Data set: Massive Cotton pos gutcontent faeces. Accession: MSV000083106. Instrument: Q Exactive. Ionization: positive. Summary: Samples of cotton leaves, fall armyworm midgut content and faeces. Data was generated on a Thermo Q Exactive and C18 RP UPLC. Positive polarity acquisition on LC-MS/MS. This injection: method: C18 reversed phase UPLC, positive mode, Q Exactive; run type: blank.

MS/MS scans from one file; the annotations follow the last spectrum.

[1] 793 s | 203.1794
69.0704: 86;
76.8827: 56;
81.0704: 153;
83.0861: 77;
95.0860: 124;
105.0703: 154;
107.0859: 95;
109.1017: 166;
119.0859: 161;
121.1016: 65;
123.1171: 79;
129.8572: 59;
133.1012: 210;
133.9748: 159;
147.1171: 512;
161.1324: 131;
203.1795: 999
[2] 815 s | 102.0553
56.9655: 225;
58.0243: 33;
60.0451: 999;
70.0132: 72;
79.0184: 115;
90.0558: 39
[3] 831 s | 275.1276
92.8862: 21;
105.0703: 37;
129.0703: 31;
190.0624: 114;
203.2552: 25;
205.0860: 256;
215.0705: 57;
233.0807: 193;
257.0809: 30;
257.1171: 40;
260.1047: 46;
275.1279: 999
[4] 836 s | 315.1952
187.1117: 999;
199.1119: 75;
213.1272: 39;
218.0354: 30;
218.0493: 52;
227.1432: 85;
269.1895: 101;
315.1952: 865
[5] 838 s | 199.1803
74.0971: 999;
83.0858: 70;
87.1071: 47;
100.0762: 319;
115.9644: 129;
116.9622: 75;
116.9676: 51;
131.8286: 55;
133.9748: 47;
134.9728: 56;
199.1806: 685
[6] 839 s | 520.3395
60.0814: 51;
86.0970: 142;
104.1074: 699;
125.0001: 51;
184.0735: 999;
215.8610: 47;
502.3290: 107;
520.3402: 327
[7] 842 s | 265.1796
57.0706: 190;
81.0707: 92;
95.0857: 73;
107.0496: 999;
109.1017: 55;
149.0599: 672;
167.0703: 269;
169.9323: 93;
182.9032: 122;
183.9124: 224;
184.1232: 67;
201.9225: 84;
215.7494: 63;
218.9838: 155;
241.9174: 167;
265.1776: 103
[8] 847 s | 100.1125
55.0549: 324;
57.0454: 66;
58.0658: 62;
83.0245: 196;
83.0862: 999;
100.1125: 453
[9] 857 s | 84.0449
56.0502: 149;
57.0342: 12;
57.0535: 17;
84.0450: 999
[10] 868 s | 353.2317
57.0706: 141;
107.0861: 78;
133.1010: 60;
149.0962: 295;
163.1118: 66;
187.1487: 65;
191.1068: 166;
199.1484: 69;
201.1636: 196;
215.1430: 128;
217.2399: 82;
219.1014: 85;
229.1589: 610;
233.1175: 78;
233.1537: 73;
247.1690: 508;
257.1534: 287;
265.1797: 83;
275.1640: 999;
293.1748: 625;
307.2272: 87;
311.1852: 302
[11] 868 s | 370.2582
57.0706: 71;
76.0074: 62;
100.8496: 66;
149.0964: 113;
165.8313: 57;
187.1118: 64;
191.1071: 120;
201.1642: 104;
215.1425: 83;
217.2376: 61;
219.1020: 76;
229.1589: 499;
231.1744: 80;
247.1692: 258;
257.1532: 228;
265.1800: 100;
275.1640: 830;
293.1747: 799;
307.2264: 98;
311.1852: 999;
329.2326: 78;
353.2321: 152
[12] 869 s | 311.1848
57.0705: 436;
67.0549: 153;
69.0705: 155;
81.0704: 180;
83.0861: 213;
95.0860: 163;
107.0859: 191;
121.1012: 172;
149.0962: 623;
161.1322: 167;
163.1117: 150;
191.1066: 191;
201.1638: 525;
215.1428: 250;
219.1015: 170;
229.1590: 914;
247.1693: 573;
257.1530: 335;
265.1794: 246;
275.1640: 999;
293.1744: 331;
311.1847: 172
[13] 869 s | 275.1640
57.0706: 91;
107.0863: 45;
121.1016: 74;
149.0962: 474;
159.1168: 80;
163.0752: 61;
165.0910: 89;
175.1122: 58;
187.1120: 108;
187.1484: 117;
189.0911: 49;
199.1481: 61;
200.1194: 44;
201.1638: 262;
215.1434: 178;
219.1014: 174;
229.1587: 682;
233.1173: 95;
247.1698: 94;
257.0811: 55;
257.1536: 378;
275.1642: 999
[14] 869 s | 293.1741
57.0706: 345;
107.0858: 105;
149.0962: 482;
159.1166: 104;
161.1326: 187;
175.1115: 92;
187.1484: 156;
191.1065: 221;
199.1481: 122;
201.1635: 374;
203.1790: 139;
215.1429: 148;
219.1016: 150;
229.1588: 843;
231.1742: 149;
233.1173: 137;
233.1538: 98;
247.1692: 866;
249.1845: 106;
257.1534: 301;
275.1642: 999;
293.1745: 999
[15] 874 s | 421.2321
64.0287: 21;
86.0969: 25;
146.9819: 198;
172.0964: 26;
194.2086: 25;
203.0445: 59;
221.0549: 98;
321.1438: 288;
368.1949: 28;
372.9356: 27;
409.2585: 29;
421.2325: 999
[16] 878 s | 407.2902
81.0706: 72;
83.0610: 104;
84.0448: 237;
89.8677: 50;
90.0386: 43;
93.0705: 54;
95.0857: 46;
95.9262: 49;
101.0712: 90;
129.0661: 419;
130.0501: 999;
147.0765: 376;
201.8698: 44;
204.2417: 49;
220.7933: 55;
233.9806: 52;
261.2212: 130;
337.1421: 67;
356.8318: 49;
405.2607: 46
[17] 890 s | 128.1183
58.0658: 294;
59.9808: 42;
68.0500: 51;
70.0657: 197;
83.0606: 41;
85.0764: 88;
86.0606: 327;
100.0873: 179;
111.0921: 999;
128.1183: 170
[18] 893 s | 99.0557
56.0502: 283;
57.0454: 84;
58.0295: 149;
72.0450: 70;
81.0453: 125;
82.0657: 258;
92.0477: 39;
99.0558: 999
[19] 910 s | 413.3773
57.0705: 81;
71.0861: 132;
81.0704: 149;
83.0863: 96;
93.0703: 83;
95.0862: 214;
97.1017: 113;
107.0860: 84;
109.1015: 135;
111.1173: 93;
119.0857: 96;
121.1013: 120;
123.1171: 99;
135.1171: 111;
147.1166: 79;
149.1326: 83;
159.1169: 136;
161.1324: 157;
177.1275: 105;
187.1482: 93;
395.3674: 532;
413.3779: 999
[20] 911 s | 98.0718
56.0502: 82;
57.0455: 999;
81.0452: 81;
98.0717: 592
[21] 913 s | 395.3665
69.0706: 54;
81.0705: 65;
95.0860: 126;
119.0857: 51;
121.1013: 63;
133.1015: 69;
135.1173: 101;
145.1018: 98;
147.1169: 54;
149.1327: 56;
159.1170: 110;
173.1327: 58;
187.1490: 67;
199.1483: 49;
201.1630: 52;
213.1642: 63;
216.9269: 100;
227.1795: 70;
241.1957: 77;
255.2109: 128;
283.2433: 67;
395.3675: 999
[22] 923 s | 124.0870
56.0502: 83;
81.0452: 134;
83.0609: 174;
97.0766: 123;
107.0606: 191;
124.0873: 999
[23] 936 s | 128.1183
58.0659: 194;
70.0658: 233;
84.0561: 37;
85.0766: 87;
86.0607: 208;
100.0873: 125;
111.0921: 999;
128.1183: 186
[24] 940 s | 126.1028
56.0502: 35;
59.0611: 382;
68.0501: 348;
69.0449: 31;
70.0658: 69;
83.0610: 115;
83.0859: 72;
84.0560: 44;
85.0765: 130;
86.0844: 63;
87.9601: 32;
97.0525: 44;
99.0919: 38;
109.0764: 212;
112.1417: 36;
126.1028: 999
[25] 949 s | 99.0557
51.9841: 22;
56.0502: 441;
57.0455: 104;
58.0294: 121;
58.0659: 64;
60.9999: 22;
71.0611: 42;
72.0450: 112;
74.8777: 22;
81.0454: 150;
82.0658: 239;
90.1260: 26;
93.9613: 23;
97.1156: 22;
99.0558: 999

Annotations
1 (203.1794): Ion formula C15H23+; adduct and structure open.
Peak formulas, by exact mass: 69.0704: C5H9+; 81.0704: C6H9+; 83.0861: C6H11+; 95.0860: C7H11+; 105.0703: C8H9+ loss of C7H14; 107.0859: C8H11+ loss of C7H12; 109.1017: C8H13+ loss of C7H10; 119.0859: C9H11+ loss of C6H12; 121.1016: C9H13+ loss of C6H10; 123.1171: C9H15+ loss of C6H8; 133.1012: C10H13+ loss of C5H10; 147.1171: C11H15+ loss of C4H8; 161.1324: C12H17+ loss of C3H6; 203.1795: C15H23+ (precursor)
2 (102.0553): Ion formula C4H8NO2+; adduct and structure open. (p = 0.99).
Peak formulas, by exact mass: 60.0451: C2H6NO+ loss of C2H2O
3 (275.1276): Ion formula C16H19O4+; adduct and structure open. (p = 1.00).
Peak formulas, by exact mass: 105.0703: C8H9+; 129.0703: C10H9+; 190.0624: C11H10O3+•; 205.0860: C12H13O3+ loss of C4H6O; 215.0705: C13H11O3+ loss of C3H8O; 233.0807: C13H13O4+ loss of C3H6; 260.1047: C15H16O4+•; 275.1279: C16H19O4+ (precursor)
4 (315.1952): Level 2: 1,4a-dimethyl-9-oxo-7-propan-2-yl-3,4,10,10a-tetrahydro-2H-phenanthrene-1-carboxylic acid | C20H26O3 | [M+H]+ | OC(=O)C1(C)CCCC2(C)c3ccc(C(C)C)cc3C(=O)CC12.
Peak formulas, by exact mass: 187.1117: C13H15O+; 199.1119: C14H15O+; 227.1432: C16H19O+ loss of C4H8O2; 315.1952: C20H27O3+ (precursor)
5 (199.1803): C11H23N2O+; most likely C11H22N2O as [M+H]+. No structure assigned. (p = 0.92).
Peak formulas, by exact mass: 74.0971: C4H12N+; 83.0858: C6H11+; 100.0762: C5H10NO+ loss of C6H13N; 199.1806: C11H23N2O+ (precursor)
Ranked candidates for C11H22N2O [M+H]+: 3-cyclohexyl-1,1-diethylurea, CCN(CC)C(=O)NC1CCCCC1: 0.19; not listed: 0.81
6 (520.3395): Fragments are those of a lysophosphatidylcholine. Mass fits LPC 18:2, C26H50NO7P, as [M+H]+. The chain is known only by its carbons and double bonds.
Peak formulas, by exact mass: 60.0814: C3H10N+; 86.0970: C5H12N+; 104.1074: C5H14NO+; 125.0001: C2H6O4P+; 184.0735: C5H15NO4P+; 502.3290: C26H49NO6P+ loss of H2O; 520.3402: C26H51NO7P+ (precursor)
7 (265.1796): C16H25O3+; most likely C16H24O3 as [M+H]+. No structure assigned.
Peak formulas, by exact mass: 57.0706: C4H9+; 81.0707: C6H9+; 95.0857: C7H11+; 107.0496: C7H7O+; 109.1017: C8H13+; 149.0599: C9H9O2+; 167.0703: C9H11O3+ loss of C7H14
Ranked candidates for C16H24O3 [M+H]+: CCCCCCCOC(=O)CCc1ccc(O)cc1 (in silico): 0.15; not listed: 0.85
8 (100.1125): Ion formula C6H14N+; adduct and structure open. (p = 0.92).
Peak formulas, by exact mass: 55.0549: C4H7+ loss of C2H7N; 58.0658: C3H8N+ loss of C3H6; 83.0862: C6H11+ loss of NH3; 100.1125: C6H14N+ (precursor)
9 (84.0449): Ion formula C4H6NO+; adduct and structure open.
Peak formulas, by exact mass: 56.0502: C3H6N+ loss of CO; 57.0342: C3H5O+ loss of HCN; 84.0450: C4H6NO+ (precursor)
10 (353.2317): C20H33O5+; most likely C20H32O5 as [M+H]+. No structure assigned.
Peak formulas, by exact mass: 57.0706: C4H9+; 107.0861: C8H11+; 133.1010: C10H13+; 149.0962: C10H13O+; 163.1118: C11H15O+; 187.1487: C14H19+; 191.1068: C12H15O2+; 201.1636: C15H21+; 233.1537: C15H21O2+; 265.1797: C16H25O3+ loss of C4H8O2; 275.1640: C17H23O3+ loss of C3H10O2; 293.1748: C17H25O4+ loss of C3H8O; 307.2272: C19H31O3+ loss of CH2O2; 311.1852: C17H27O5+ loss of C3H6
11 (370.2582): C20H36NO5+; most likely C20H32O5 as [M+NH4]+. No structure assigned. (p = 0.92).
Peak formulas, by exact mass: 57.0706: C4H9+; 149.0964: C10H13O+; 187.1118: C13H15O+; 191.1071: C12H15O2+; 201.1642: C15H21+; 265.1800: C16H25O3+; 293.1747: C17H25O4+ loss of C3H11NO; 311.1852: C17H27O5+ loss of C3H9N; 329.2326: C18H33O5+ loss of C2H3N; 353.2321: C20H33O5+ loss of NH3
12 (311.1848): Ion formula C17H27O5+; adduct and structure open.
Peak formulas, by exact mass: 57.0705: C4H9+; 67.0549: C5H7+; 69.0705: C5H9+; 81.0704: C6H9+; 83.0861: C6H11+; 95.0860: C7H11+; 107.0859: C8H11+; 121.1012: C9H13+; 149.0962: C10H13O+; 161.1322: C12H17+; 163.1117: C11H15O+; 191.1066: C12H15O2+; 201.1638: C15H21+; 229.1590: C16H21O+ loss of CH6O4; 247.1693: C16H23O2+ loss of CH2O2 + H2O; 275.1640: C17H23O3+ loss of 2 H2O; 311.1847: C17H27O5+ (precursor)
13 (275.1640): Ion formula C17H23O3+; adduct and structure open. (p = 1.00).
Peak formulas, by exact mass: 57.0706: C4H9+; 107.0863: C8H11+; 121.1016: C9H13+; 149.0962: C10H13O+; 159.1168: C12H15+; 163.0752: C10H11O2+; 165.0910: C10H13O2+; 175.1122: C12H15O+; 187.1120: C13H15O+ loss of C4H8O2; 187.1484: C14H19+ loss of C3H4O3; 189.0911: C12H13O2+ loss of C5H10O; 199.1481: C15H19+ loss of C2H4O3; 201.1638: C15H21+ loss of C2H2O3; 215.1434: C15H19O+ loss of C2H4O2; 229.1587: C16H21O+ loss of CH2O2; 233.1173: C14H17O3+ loss of C3H6; 247.1698: C16H23O2+ loss of CO; 257.1536: C17H21O2+ loss of H2O; 275.1642: C17H23O3+ (precursor)
14 (293.1741): Ion formula C17H25O4+; adduct and structure open. May be an in-source fragment of 10.
Peak formulas, by exact mass: 57.0706: C4H9+; 107.0858: C8H11+; 149.0962: C10H13O+; 159.1166: C12H15+; 161.1326: C12H17+; 175.1115: C12H15O+; 187.1484: C14H19+; 191.1065: C12H15O2+; 199.1481: C15H19+ loss of C2H6O4; 215.1429: C15H19O+ loss of C2H6O3; 219.1016: C13H15O3+ loss of C4H10O; 229.1588: C16H21O+ loss of CH2O2 + H2O; 233.1173: C14H17O3+ loss of C3H8O; 233.1538: C15H21O2+ loss of C2H4O2; 247.1692: C16H23O2+ loss of CH2O2; 275.1642: C17H23O3+ loss of H2O; 293.1745: C17H25O4+ (precursor)
15 (421.2321): C18H39NaO7P+; most likely C18H39O7P as [M+Na]+. No structure assigned. Class: Organic phosphoric acids and derivatives.
Peak formulas, by exact mass: 146.9819: C2H5NaO4P+; 203.0445: C6H13NaO4P+; 221.0549: C6H15NaO5P+; 321.1438: C12H27NaO6P+; 421.2325: C18H39NaO7P+ (precursor)
Ranked candidates for C18H39O7P [M+Na]+: Tri(butoxyethyl)phosphate, CCCCOCCOP(=O)(OCCOCCCC)OCCOCCCC: 0.17; not listed: 0.83
16 (407.2902): Tentative: FA 18:3 amide of glutamine (C23H38N2O4, [M+H]+). The chain is known only by its carbons and double bonds.
Peak formulas, by exact mass: 81.0706: C6H9+; 83.0610: C4H7N2+; 84.0448: C4H6NO+; 93.0705: C7H9+; 95.0857: C7H11+; 101.0712: C4H9N2O+; 129.0661: C5H9N2O2+; 130.0501: C5H8NO3+; 147.0765: C5H11N2O3+; 261.2212: C18H29O+
17 (128.1183): Ion formula C6H14N3+; adduct and structure open. (p = 1.00).
Peak formulas, by exact mass: 58.0658: C3H8N+ loss of C3H6N2; 68.0500: C4H6N+ loss of C2H8N2; 70.0657: C4H8N+ loss of C2H6N2; 83.0606: C4H7N2+ loss of C2H7N; 85.0764: C4H9N2+ loss of C2H5N; 100.0873: C4H10N3+ loss of C2H4; 111.0921: C6H11N2+ loss of NH3; 128.1183: C6H14N3+ (precursor)
Ranked candidates for C6H13N3 [M+H]+: 3-(3-aminopropylamino)propanenitrile, N#CCCNCCCN: 0.10; (2-methyl-1,4,5,6-tetrahydropyrimidin-6-yl)methanamine, CC1=NCCC(CN)N1: 0.06; not listed: 0.84
18 (99.0557): Ion formula C4H7N2O+; adduct and structure open. (p = 1.00).
Peak formulas, by exact mass: 56.0502: C3H6N+ loss of HNCO; 57.0454: C2H5N2+ loss of C2H2O; 58.0295: C2H4NO+ loss of C2H3N; 72.0450: C3H6NO+ loss of HCN; 81.0453: C4H5N2+ loss of H2O; 99.0558: C4H7N2O+ (precursor)
19 (413.3773): Ion formula C29H49O+; adduct and structure open.
Peak formulas, by exact mass: 57.0705: C4H9+; 71.0861: C5H11+; 81.0704: C6H9+; 83.0863: C6H11+; 93.0703: C7H9+; 95.0862: C7H11+; 97.1017: C7H13+; 107.0860: C8H11+; 109.1015: C8H13+; 111.1173: C8H15+; 119.0857: C9H11+; 121.1013: C9H13+; 123.1171: C9H15+; 135.1171: C10H15+; 147.1166: C11H15+; 149.1326: C11H17+; 159.1169: C12H15+; 161.1324: C12H17+; 177.1275: C12H17O+; 187.1482: C14H19+; 395.3674: C29H47+ loss of H2O; 413.3779: C29H49O+ (precursor)
20 (98.0718): Ion formula C4H8N3+; adduct and structure open.
Peak formulas, by exact mass: 56.0502: C3H6N+ loss of CH2N2; 57.0455: C2H5N2+ loss of C2H3N; 81.0452: C4H5N2+ loss of NH3; 98.0717: C4H8N3+ (precursor)
21 (395.3665): Ion formula C29H47+; adduct and structure open. Class: Steroids and steroid derivatives. (p = 0.93).
Peak formulas, by exact mass: 69.0706: C5H9+; 81.0705: C6H9+; 95.0860: C7H11+; 119.0857: C9H11+; 121.1013: C9H13+; 133.1015: C10H13+; 135.1173: C10H15+; 145.1018: C11H13+; 147.1169: C11H15+; 149.1327: C11H17+; 159.1170: C12H15+; 173.1327: C13H17+; 187.1490: C14H19+; 199.1483: C15H19+; 213.1642: C16H21+; 227.1795: C17H23+; 241.1957: C18H25+; 255.2109: C19H27+; 283.2433: C21H31+; 395.3675: C29H47+ (precursor)
22 (124.0870): Ion formula C6H10N3+; adduct and structure open.
Peak formulas, by exact mass: 56.0502: C3H6N+ loss of C3H4N2; 81.0452: C4H5N2+ loss of C2H5N; 83.0609: C4H7N2+ loss of C2H3N; 97.0766: C5H9N2+ loss of HCN; 107.0606: C6H7N2+ loss of NH3; 124.0873: C6H10N3+ (precursor)
23 (128.1183): Ion formula C6H14N3+; adduct and structure open. (p = 1.00).
Peak formulas, by exact mass: 58.0659: C3H8N+ loss of C3H6N2; 70.0658: C4H8N+ loss of C2H6N2; 85.0766: C4H9N2+ loss of C2H5N; 100.0873: C4H10N3+ loss of C2H4; 111.0921: C6H11N2+ loss of NH3; 128.1183: C6H14N3+ (precursor)
Ranked candidates for C6H13N3 [M+H]+: 3-(3-aminopropylamino)propanenitrile, N#CCCNCCCN: 0.10; (2-methyl-1,4,5,6-tetrahydropyrimidin-6-yl)methanamine, CC1=NCCC(CN)N1: 0.06; not listed: 0.84
24 (126.1028): Ion formula C6H12N3+; adduct and structure open. (p = 1.00).
Peak formulas, by exact mass: 56.0502: C3H6N+ loss of C3H6N2; 59.0611: C2H7N2+ loss of C4H5N; 68.0501: C4H6N+ loss of C2H6N2; 69.0449: C3H5N2+ loss of C3H7N; 70.0658: C4H8N+ loss of C2H4N2; 83.0610: C4H7N2+ loss of C2H5N; 84.0560: C3H6N3+ loss of C3H6; 85.0765: C4H9N2+ loss of C2H3N; 99.0919: C5H11N2+ loss of HCN; 109.0764: C6H9N2+ loss of NH3; 126.1028: C6H12N3+ (precursor)
25 (99.0557): C4H7N2O+; most likely C4H6N2O as [M+H]+. No structure assigned.
Peak formulas, by exact mass: 56.0502: C3H6N+ loss of HNCO; 57.0455: C2H5N2+ loss of C2H2O; 58.0294: C2H4NO+ loss of C2H3N; 71.0611: C3H7N2+ loss of CO; 72.0450: C3H6NO+ loss of HCN; 81.0454: C4H5N2+ loss of H2O; 99.0558: C4H7N2O+ (precursor)
